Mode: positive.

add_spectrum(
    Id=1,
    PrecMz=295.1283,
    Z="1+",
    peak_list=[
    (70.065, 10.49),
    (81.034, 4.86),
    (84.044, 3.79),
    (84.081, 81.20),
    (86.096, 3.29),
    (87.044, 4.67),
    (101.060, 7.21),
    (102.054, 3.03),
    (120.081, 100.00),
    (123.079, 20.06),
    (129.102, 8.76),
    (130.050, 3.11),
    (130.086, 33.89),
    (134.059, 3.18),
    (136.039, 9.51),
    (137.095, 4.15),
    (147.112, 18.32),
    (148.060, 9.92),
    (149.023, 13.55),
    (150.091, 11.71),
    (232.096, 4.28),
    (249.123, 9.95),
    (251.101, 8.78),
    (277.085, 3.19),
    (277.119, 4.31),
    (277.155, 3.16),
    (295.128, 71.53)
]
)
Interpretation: Ion formula probably C14H19N2O5+. Confidence 0.80. Elutes at 0.5 min.
Peak formulas, by exact mass: 70.065: C4H8N+ | 81.034: C5H5O+ | 84.081: C5H10N+ | 87.044: C4H7O2+ | 101.060: C5H9O2+ | 120.081: C8H10N+ | 129.102: C6H13N2O+ | 130.086: C6H12NO2+ | 136.039: C7H6NO2+ | 147.112: C6H15N2O2+ | 148.060: C5H10NO4+ | 149.023: C8H5O3+ | 150.091: C9H12NO+ | 232.096: C13H14NO3+ | 249.123: C13H17N2O3+ | 277.119: C14H17N2O4+ | 295.128: C14H19N2O5+ (precursor)

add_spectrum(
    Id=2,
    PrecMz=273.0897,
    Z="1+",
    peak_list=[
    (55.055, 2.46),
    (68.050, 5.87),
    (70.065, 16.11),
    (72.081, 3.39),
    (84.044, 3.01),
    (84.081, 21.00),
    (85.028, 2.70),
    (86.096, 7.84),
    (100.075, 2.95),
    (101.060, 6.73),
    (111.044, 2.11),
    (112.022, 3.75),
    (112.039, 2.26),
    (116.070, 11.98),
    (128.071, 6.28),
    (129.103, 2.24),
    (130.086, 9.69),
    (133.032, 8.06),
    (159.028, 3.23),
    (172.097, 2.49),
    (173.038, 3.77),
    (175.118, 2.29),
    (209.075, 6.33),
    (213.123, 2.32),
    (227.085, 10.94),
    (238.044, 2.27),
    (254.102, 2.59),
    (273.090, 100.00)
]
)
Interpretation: C11H17N2O4S+; most likely C11H16N2O4S as [M+H]+. No structure assigned. Confidence 0.80. Elutes at 0.5 min.
Peak formulas, by exact mass: 55.055: C4H7+ | 68.050: C4H6N+ | 70.065: C4H8N+ | 72.081: C4H10N+ | 84.044: C4H6NO+ | 84.081: C5H10N+ | 85.028: C4H5O2+ | 86.096: C5H12N+ | 100.075: C5H10NO+ | 101.060: C5H9O2+ | 111.044: C6H7O2+ | 112.022: C5H6NS+ | 112.039: C5H6NO2+ | 116.070: C5H10NO2+ | 128.071: C6H10NO2+ | 129.103: C6H13N2O+ | 130.086: C6H12NO2+ | 133.032: C5H9O2S+ | 172.097: C8H14NO3+ | 173.038: C6H9N2O2S+ | 209.075: C10H13N2OS+ | 213.123: C10H17N2O3+ | 227.085: C10H15N2O2S+ | 273.090: C11H17N2O4S+ (precursor)

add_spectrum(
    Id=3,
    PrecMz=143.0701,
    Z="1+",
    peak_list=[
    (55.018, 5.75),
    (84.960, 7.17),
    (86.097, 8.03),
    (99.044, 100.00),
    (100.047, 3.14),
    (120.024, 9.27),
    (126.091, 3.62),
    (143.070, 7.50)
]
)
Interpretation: Composition C7H11O3+; not identified further. May be an in-source fragment. Confidence 0.99. Elutes at 0.5 min.
Peak formulas, by exact mass: 55.018: C3H3O+ | 99.044: C5H7O2+ | 143.070: C7H11O3+ (precursor)

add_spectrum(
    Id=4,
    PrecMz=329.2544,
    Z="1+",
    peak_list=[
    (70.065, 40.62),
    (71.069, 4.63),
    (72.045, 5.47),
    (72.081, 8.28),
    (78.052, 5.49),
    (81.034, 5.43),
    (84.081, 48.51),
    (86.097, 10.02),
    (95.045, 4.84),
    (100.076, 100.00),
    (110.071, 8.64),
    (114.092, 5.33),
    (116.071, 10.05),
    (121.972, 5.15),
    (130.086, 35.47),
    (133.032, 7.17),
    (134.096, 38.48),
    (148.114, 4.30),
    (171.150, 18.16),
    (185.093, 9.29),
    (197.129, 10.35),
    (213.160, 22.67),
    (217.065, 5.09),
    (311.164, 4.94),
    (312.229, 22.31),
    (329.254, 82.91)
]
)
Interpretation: C16H33N4O3+; most likely C16H32N4O3 as [M+H]+. No structure assigned. Confidence 0.92. Elutes at 0.6 min.
Peak formulas, by exact mass: 70.065: C4H8N+ | 72.045: C3H6NO+ | 72.081: C4H10N+ | 81.034: C5H5O+ | 84.081: C5H10N+ | 86.097: C5H12N+ | 100.076: C5H10NO+ | 110.071: C5H8N3+ | 114.092: C6H12NO+ | 116.071: C5H10NO2+ | 130.086: C6H12NO2+ | 134.096: C9H12N+ | 171.150: C9H19N2O+ | 185.093: C8H13N2O3+ | 197.129: C10H17N2O2+ | 213.160: C11H21N2O2+ | 312.229: C16H30N3O3+ | 329.254: C16H33N4O3+ (precursor)

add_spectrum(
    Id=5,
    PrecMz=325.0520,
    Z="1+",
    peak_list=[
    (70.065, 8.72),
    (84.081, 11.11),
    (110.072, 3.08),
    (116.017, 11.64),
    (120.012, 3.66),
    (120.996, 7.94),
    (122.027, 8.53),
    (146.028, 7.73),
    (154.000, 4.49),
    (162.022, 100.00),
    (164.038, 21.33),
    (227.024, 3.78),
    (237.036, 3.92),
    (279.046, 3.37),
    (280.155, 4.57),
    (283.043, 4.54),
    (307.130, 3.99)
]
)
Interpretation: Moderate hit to N,N'-Diacetyl-L-cystine, CC(=O)NC(CSSCC(NC(C)=O)C(=O)O)C(=O)O; C10H16N2O6S2 as [M+H]+. The formula is firmer than the structure. Belongs to Organic acids and derivatives > Carboxylic acids and derivatives. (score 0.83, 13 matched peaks). Elutes at 0.6 min.
Peak formulas, by exact mass: 116.017: C4H6NOS+ | 120.012: C3H6NO2S+ | 120.996: C3H5O3S+ | 122.027: C3H8NO2S+ | 146.028: C5H8NO2S+ | 154.000: C3H8NO2S2+ | 162.022: C5H8NO3S+ | 164.038: C5H10NO3S+ | 237.036: C7H13N2O3S2+ | 279.046: C9H15N2O4S2+ | 283.043: C8H15N2O5S2+

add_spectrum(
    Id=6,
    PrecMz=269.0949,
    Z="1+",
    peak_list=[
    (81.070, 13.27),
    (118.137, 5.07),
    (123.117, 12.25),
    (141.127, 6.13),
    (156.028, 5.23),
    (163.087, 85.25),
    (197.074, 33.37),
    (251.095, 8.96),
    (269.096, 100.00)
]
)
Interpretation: Ion formula probably C12H17N2O3S+. Confidence 0.71. Elutes at 1.2 min.
Peak formulas, by exact mass: 81.070: C6H9+ | 123.117: C9H15+ | 141.127: C9H17O+ | 163.087: C9H11N2O+ | 197.074: C9H13N2OS+ | 269.096: C12H17N2O3S+ (precursor)

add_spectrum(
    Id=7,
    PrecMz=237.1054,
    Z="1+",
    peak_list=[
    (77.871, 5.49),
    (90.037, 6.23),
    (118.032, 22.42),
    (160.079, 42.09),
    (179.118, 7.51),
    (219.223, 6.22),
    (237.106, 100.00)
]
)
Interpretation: C12H17N2OS+; most likely C12H16N2OS as [M+H]+. No structure assigned. Confidence 0.72. Elutes at 1.7 min.
Peak formulas, by exact mass: 90.037: C3H8NS+ | 118.032: C4H8NOS+ | 160.079: C7H14NOS+ | 179.118: C10H15N2O+ | 237.106: C12H17N2OS+ (precursor)

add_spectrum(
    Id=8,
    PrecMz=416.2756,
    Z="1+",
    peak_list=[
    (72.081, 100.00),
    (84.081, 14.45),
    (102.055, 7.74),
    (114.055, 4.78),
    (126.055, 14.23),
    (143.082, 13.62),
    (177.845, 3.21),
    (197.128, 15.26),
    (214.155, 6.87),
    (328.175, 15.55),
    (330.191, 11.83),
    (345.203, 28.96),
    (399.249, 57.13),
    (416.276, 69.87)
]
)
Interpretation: Ion C20H38N3O6+; neutral C20H37N3O6, RDBE 4; structure open. Elutes at 2.0 min.
Peak formulas, by exact mass: 72.081: C4H10N+ | 84.081: C5H10N+ | 102.055: C4H8NO2+ | 114.055: C5H8NO2+ | 126.055: C6H8NO2+ | 143.082: C6H11N2O2+ | 197.128: C10H17N2O2+ | 214.155: C10H20N3O2+ | 328.175: C16H26NO6+ | 330.191: C16H28NO6+ | 345.203: C16H29N2O6+ | 399.249: C20H35N2O6+ | 416.276: C20H38N3O6+ (precursor)

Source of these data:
Organism: Mus musculus
Mass spectrometer: Q Exactive
Run details: sleep: ad libitum; material: stool; extract: methanol-water (1:1); latitude and longitude as deposited: 42.06 N, 87.67 W; time: surgery; treatment: BBS (control); method: C18 reverse phase, positive mode, Q Exactive; strain: C57BL/6N
Title: ONR Primary - Stool
Repository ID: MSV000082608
